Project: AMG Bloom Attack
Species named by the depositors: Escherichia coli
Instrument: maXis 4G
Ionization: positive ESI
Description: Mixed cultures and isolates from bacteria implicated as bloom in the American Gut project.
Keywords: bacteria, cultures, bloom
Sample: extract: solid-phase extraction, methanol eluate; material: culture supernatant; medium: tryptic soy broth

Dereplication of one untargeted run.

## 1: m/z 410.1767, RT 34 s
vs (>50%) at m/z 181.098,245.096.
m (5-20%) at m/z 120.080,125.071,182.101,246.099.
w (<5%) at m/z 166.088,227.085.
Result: Likely formula C19H27N3O5S ([M+H]+, ion C19H28N3O5S+). Class: Polypeptides. (p = 0.97).
Chance of each structure for C19H27N3O5S [M+H]+: CS(=O)CCC(NC(=O)C1CCCN1)C(=O)NC(Cc1ccccc1)C(=O)O (in silico), p=0.15 | CS(=O)CCC(N)C(=O)N1CCCC1C(=O)NC(Cc1ccccc1)C(=O)O (in silico), p=0.05 | something else, p=0.80

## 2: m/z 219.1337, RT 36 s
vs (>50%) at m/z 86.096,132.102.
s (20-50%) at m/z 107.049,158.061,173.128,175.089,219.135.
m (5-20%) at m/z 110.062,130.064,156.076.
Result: Likely formula C9H18N2O4 ([M+H]+, ion C9H19N2O4+). Class: Carboxylic acids and derivatives. (p = 0.94).
Chance of each structure for C9H18N2O4 [M+H]+: Serylleucine, CC(C)CC(NC(=O)C(N)CO)C(=O)O, p=0.21 | CC(C)CC(NC(=O)C(O)CN)C(=O)O, p=0.04 | Ser-Ile, CCC(C)C(NC(=O)C(N)CO)C(=O)O, p=0.04 | something else, p=0.71

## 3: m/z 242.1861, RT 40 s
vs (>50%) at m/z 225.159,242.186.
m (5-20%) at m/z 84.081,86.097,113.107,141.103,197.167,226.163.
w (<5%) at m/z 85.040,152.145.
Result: Likely formula C12H23N3O2 ([M+H]+, ion C12H24N3O2+). (p = 0.74).
Chance of each structure for C12H23N3O2 [M+H]+: 3-(4-aminobutyl)-6-(2-methylpropyl)piperazine-2,5-dione, CC(C)CC1NC(=O)C(CCCCN)NC1=O, p=0.40 | 3-(4-aminobutyl)-6-[(2S)-butan-2-yl]piperazine-2,5-dione, CCC(C)C1NC(=O)C(CCCCN)NC1=O (in silico), p=0.10 | something else, p=0.50

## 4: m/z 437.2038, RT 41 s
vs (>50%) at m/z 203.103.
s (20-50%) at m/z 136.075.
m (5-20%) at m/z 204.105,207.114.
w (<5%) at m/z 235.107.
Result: Likely formula C20H28N4O7 ([M+H]+, ion C20H29N4O7+). Class: Polypeptides. (p = 0.95).
Chance of each structure for C20H28N4O7 [M+H]+: CC(N)C(=O)NC(Cc1ccc(O)cc1)C(=O)N1CCCC1C(=O)NC(CO)C(=O)O (in silico), p=0.21 | something else, p=0.79

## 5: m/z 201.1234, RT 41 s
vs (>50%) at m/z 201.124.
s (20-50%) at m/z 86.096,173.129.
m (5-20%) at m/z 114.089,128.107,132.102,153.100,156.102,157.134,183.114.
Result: The ion is C9H17N2O3+. Class: Carboxylic acids and derivatives. (p = 1.00)

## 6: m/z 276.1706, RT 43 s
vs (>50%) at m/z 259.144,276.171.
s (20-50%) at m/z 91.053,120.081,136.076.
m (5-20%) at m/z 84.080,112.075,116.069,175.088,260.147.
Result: The ion is C15H22N3O2+. Class: Carboxylic acids and derivatives. (p = 1.00).
Chance of each structure for C15H21N3O2 [M+H]+: 3-(4-aminobutyl)-6-benzylpiperazine-2,5-dione, NCCCCC1NC(=O)C(Cc2ccccc2)NC1=O, p=0.41 | something else, p=0.59

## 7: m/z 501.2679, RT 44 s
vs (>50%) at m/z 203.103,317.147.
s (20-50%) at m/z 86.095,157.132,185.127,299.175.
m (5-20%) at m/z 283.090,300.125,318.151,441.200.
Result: Likely formula C21H36N6O8 ([M+H]+, ion C21H37N6O8+). Class: Polypeptides. (p = 0.99)

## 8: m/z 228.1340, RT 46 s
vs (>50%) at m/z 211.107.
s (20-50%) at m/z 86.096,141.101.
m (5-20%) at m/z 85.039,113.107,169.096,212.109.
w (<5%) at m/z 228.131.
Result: Likely formula C10H17N3O3 ([M+H]+, ion C10H18N3O3+). Class: Carboxylic acids and derivatives. (p = 0.89).
Chance of each structure for C10H17N3O3 [M+H]+: Cordycedipeptide A, CCC(C)C1NC(=O)C(CC(N)=O)NC1=O, p=0.39 | CC(C)CC1NC(=O)C(CC(N)=O)NC1=O, p=0.20 | something else, p=0.41
